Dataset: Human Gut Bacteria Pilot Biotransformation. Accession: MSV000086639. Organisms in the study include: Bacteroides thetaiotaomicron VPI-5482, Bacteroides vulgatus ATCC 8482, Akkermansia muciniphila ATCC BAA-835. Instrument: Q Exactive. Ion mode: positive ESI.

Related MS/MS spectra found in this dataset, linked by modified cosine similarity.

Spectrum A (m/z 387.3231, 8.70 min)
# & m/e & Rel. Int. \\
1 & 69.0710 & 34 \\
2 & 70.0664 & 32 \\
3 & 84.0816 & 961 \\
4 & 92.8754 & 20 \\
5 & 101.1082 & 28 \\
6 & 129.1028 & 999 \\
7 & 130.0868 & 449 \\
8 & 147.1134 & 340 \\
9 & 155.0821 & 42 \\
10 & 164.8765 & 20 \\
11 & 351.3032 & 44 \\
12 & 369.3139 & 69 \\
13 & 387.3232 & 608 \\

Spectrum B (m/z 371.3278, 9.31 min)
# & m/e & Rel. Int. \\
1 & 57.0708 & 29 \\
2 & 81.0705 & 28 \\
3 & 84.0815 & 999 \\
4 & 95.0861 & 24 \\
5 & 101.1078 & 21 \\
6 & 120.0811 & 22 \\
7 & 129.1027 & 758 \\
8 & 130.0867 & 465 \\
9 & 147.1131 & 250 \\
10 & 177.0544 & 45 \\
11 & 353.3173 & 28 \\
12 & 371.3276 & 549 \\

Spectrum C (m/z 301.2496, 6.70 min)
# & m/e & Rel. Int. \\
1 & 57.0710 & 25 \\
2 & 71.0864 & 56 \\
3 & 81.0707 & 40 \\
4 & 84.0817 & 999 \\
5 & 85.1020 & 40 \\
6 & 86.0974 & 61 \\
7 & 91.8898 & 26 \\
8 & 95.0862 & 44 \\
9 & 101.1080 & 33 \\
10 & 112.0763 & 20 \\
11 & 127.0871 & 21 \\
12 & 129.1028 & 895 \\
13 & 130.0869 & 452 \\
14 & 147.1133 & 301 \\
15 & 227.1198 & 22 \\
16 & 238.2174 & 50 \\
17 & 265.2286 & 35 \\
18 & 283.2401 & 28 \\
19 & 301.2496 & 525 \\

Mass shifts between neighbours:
C to B: +70.0782, +C5H10
B to A: +15.9953, +O

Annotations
B: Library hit: CCCCCCCCCCCCCCC(=O)NC(CCCCN)C(=O)O; C21H42N2O3; [M+H]+. Chain, branch and double-bond positions are not determined.
C: Neutral formula C16H32N2O3 ([M+H]+); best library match Lys-C10:0, SMILES CCCCCCCCCC(=O)NC(CCCCN)C(=O)O. The isomer C10:0 N-Acyl Lysine (CCCCCCCCCC(=O)NCCCCC(N)C(=O)O) fits about as well.
A: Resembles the [M+H]+ spectrum of a known compound (CCCCCCCCCCCCCCC(=O)NC(CCCCN)C(=O)O, m/z 371.3268); the precursor differs by +O. Ion C21H43N2O4+, neutral C21H42N2O4. Suggests an extra oxygen (hydroxylated or oxidized form).
